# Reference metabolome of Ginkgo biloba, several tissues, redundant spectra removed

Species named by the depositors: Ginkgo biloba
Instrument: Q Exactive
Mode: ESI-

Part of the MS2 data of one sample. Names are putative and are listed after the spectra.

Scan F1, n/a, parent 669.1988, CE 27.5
strong (>30%): 639.188 [C24H26F3N10O8- loss of CH2O] 651.189 [C25H26F3N10O8- loss of H2O] 669.199 [C25H28F3N10O9- precursor]
medium (5-30%): 59.012 121.028 136.015 162.032 177.018 178.027 179.071 [C10H11O3-] 180.042 193.050 195.066 256.038 269.044 270.017 270.051 271.025 281.046 285.041 295.063 297.040 311.057 335.816 609.144 [C22H20F3N10O8- loss of C3H8O] 614.980 624.170 636.165
weak (<5%): 138.009 164.048 [C4H7FN3O3-] 179.033
Scan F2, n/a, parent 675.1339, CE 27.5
strong (>30%): 316.022 [C15H8O8-•] 331.046 [C16H11O8-] 639.157 [C28H31O17- loss of HCl]
medium (5-30%): 259.025 [C13H7O6-] 271.025 287.020 315.015
weak (<5%): 330.038
Scan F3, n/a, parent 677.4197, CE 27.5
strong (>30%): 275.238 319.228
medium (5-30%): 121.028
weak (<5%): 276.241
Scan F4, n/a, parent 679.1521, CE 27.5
strong (>30%): 227.035 [C13H7O4-] 255.030 284.033 [C15H8O6-•] 635.162 [C29H31O16- loss of CO2]
medium (5-30%): 285.040 [C15H9O6-] 593.150 [C27H29O15- loss of C3H2O3]
weak (<5%): 256.036 636.165
Scan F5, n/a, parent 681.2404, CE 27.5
strong (>30%): 136.015 151.039 357.135 [C20H21O6-]
medium (5-30%): 342.111
Scan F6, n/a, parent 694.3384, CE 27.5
strong (>30%): 272.089 [C10H14N3O6-] 403.231 421.242 [C24H37O4S-]
medium (5-30%): 99.055 128.034 143.045 153.000 [C5H3N3OS-•] 254.079 [C10H12N3O5-] 375.237 [C23H35O2S-] 377.252 [C23H37O2S-] 694.338 [C34H52N3O10S- precursor]
weak (<5%): 74.023 139.993 [C4H2N3OS-] 210.088 [C9H12N3O3-] 343.265 [C23H35O2-] 359.243 404.235
Scan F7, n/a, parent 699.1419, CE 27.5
strong (>30%): 271.025 300.028 [C15H8O7-•] 609.147 [C27H29O16- loss of C2H2O4]
medium (5-30%): 151.003 243.030 [C13H7O5-] 255.030 301.035 [C15H9O7-]
weak (<5%): 88.987 178.998 610.152
Scan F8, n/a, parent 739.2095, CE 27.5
strong (>30%): 227.035 [C13H7O4-] 255.030 284.033 [C15H8O6-•] 739.210 [C33H39O19- precursor]
medium (5-30%): 256.036 285.040 [C15H9O6-]
weak (<5%): 151.003
Scan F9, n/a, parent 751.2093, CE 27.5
strong (>30%): 316.022 [C15H8O8-•] 463.089 [C21H19O12-]
medium (5-30%): 151.003 178.998 201.112 271.025 287.020 317.030
weak (<5%): 214.027 243.123 [C12H19O5-] 259.025 [C13H7O6-] 270.017 464.090
Scan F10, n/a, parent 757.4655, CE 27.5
strong (>30%): 152.995 293.212 [C18H29O3-] 521.252 [C24H42O10P-] 757.467 [C40H70O11P- precursor]
medium (5-30%): 78.958 171.005 195.139 [C12H19O2-] 223.133 253.217 [C16H29O2-] 275.201 [C18H27O2-] 327.269 [C23H35O-] 371.258 [C17H40O6P-]
weak (<5%): 227.030
Scan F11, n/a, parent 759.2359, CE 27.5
strong (>30%): 519.151 [C25H27O12-] 549.162 [C26H29O13-]
medium (5-30%): 81.033 83.012 95.049 97.028 119.049 123.044 125.023 135.044 137.023 137.060 139.039 151.039 [C8H7O3-] 163.039 165.055 167.034 179.034 [C9H7O4-] 197.045 [C9H9O5-] 207.030 [C10H7O5-] 209.045 [C10H9O5-] 239.056 [C11H11O6-] 435.132 [C21H23O10-] 477.141 [C23H25O11-] 489.140 [C24H25O11-] 507.151 [C24H27O12-] 531.151 [C26H27O12-] 579.173 [C27H31O14- loss of C6H12O6] 621.183 [C29H33O15- loss of C4H10O5] 639.194 [C29H35O16- loss of C4H8O4] 651.193 [C30H35O16- loss of C3H8O4] 759.237 [C33H43O20- precursor]
weak (<5%): 109.028 121.028 166.026 669.204 [C30H37O17- loss of C3H6O3]
Scan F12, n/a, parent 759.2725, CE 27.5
strong (>30%): 267.067 [C16H11O4-] 282.090 [C17H14O4-•] 297.113 [C18H17O4-] 327.124 [C19H19O5-] 375.145 [C20H23O7-] 537.198 [C26H33O12-]
medium (5-30%): 59.012 71.012 89.023 109.028 125.023 136.016 137.023 151.039 167.034 175.038 177.019 189.055 [C11H9O3-] 191.071 243.030 [C13H7O5-] 279.067 [C17H11O4-] 305.068 [C15H13O7-] 312.100 [C18H16O5-•] 345.135 [C19H21O6-] 357.135 [C20H21O6-]
weak (<5%): 101.023 176.047 179.055 190.062 294.090
Scan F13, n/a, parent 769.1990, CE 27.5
strong (>30%): 243.030 [C13H7O5-] 271.025 299.020 314.044 [C16H10O7-•] 623.162 [C28H31O16- loss of C9H6O2] 769.199 [C37H37O18- precursor]
medium (5-30%): 145.028 151.003 199.039 [C12H7O3-] 227.034 [C13H7O4-] 242.022 255.030 270.017 285.040 [C15H9O6-] 300.027 [C15H8O7-•] 313.035 [C16H9O7-] 315.051 [C16H11O7-]
weak (<5%): 215.035 [C12H7O4-] 257.046 [C14H9O5-] 284.033 286.048
Scan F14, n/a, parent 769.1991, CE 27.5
strong (>30%): 243.030 [C13H7O5-] 271.025 299.020 314.043 [C16H10O7-•] 623.162 [C28H31O16- loss of C9H6O2] 769.199 [C37H37O18- precursor]
medium (5-30%): 145.028 151.003 199.039 227.035 [C13H7O4-] 242.022 255.030 285.041 [C15H9O6-] 300.027 [C15H8O7-•] 315.051 [C16H11O7-]
weak (<5%): 215.035 [C12H7O4-] 270.017 313.035 [C16H9O7-]
Scan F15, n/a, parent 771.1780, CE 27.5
strong (>30%): 271.025 316.022 [C15H8O8-•] 771.178 [C36H35O19- precursor]
medium (5-30%): 151.003 178.998 214.027 242.022 259.025 [C13H7O6-] 270.017 287.020 317.029 625.142 [C27H29O17- loss of C9H6O2]
Scan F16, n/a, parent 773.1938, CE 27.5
strong (>30%): 271.025 300.028 [C15H8O7-•]
medium (5-30%): 151.003 178.998 243.030 [C13H7O5-] 255.030 301.035 609.146 [C27H29O16- loss of C9H8O3] 651.158 [C29H31O17- loss of C7H6O2] 755.184 [C36H35O18- loss of H2O] 773.194 [C36H37O19- precursor]
weak (<5%): 299.020 591.136 [C27H27O15- loss of C9H10O4]
Scan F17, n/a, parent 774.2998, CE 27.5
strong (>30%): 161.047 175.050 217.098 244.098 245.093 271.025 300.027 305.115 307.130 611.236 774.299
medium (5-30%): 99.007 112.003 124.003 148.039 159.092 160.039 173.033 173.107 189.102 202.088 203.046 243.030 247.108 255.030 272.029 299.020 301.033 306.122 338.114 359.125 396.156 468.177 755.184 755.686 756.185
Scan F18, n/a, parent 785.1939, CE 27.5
strong (>30%): 271.025 300.028 [C15H8O7-•] 609.147 [C27H29O16- loss of C10H8O3] 785.194 [C37H37O19- precursor]
medium (5-30%): 151.002 178.998 243.030 [C13H7O5-] 255.030 299.020 301.034

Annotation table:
F1 (669.1988): Formula C25H29F3N10O9 ([M-H]-), rings plus double bonds: 15. No structure assigned.
F2 (675.1339): [M+Cl]- of C28H32O17: laricitrin 3-O-rutinoside, COc1cc(-c2oc3cc(O)cc(O)c3c(=O)c2OC2OC(COC3OC(C)C(O)C(O)C3O)C(O)C(O)C2O)cc(O)c1O, or an isomer much like it.
Chance of each structure for C28H32O17 [M+Cl]-: COc1c(O)cc(-c2oc3cc(O)cc(O)c3c(=O)c2OC2OC(COC3OC(C)C(O)C(O)C3O)C(O)C(O)C2O)cc1O 0.30; laricitrin 3-O-rutinoside, COc1cc(-c2oc3cc(O)cc(O)c3c(=O)c2OC2OC(COC3OC(C)C(O)C(O)C3O)C(O)C(O)C2O)cc(O)c1O 0.08; Patuletin 3-O-robinobioside, COc1c(O)cc2oc(-c3ccc(O)c(O)c3)c(OC3OC(COC4OC(C)C(O)C(O)C4O)C(O)C(O)C3O)c(=O)c2c1O 0.06; other 0.56
F3 (677.4197): Unknown.
F4 (679.1521): Ion C30H31O18-, likely [M-H]- of C30H32O18; structure open. (p = 0.99).
Chance of each structure for C30H32O18 [M-H]-: Kaempferol 3-(6G-malonylneohesperidoside), CC1OC(OC2C(Oc3c(-c4ccc(O)cc4)oc4cc(O)cc(O)c4c3=O)OC(COC(=O)CC(=O)O)C(O)C2O)C(O)C(O)C1O 0.44; other 0.56
F5 (681.2404): [M-H]- of Pinoresinol diglucoside (C32H42O16); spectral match. COc1cc(C2OCC3C(c4ccc(OC5OC(CO)C(O)C(O)C5O)c(OC)c4)OCC23)ccc1OC1OC(CO)C(O)C(O)C1O Stereochemistry is not determined.
F6 (694.3384): Ion formula C34H52N3O10S-; adduct and structure open. Class: Carboxylic acids and derivatives.
F7 (699.1419): Ion C29H31O20-, likely [M+HCOO]- of C28H30O18; structure open. Class: Flavonoids.
F8 (739.2095): Putatively Clitorin (C33H40O19, [M-H]-): CC1OC(OCC2OC(Oc3c(-c4ccc(O)cc4)oc4cc(O)cc(O)c4c3=O)C(OC3OC(C)C(O)C(O)C3O)C(O)C2O)C(O)C(O)C1O A positional isomer or stereoisomer could give the same spectrum.
F9 (751.2093): Ion formula C34H39O19-; adduct and structure open. Class: Flavonoids.
F10 (757.4655): Ion C40H70O11P-, likely [M-H]- of C40H71O11P; structure open. (p = 0.98)
F11 (759.2359): Ion C33H43O20-, likely [M-H]- of C33H44O20; structure open.
F12 (759.2725): Ion C34H47O19-, likely [M+CH3COO]- of C32H44O17; structure open.
F13 (769.1990): Ion C37H37O18-, likely [M-H]- of C37H38O18; structure open. Class: Flavonoids.
F14 (769.1991): Ion C37H37O18-, likely [M-H]- of C37H38O18; structure open.
F15 (771.1780): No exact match. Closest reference: Variabiloside E, CC1OC(OCC2OC(Oc3c(-c4ccc(O)c(O)c4)oc4cc(O)cc(O)c4c3=O)C(O)C(O)C2OC(=O)C=Cc2ccc(O)cc2)C(O)C(O)C1O ([M-H]- 755.1829), shifted by +15.9949 (+O). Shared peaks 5, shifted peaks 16. Likely C36H36O19, observed as [M-H]-. The link is tentative.
F16 (773.1938): Ion C36H37O19-, likely [M-H]- of C36H38O19; structure open. Class: Flavonoids. (p = 0.95)
F17 (774.2998): Unknown.
F18 (785.1939): Ion C37H37O19-, likely [M-H]- of C37H38O19; structure open. Class: Flavonoids.
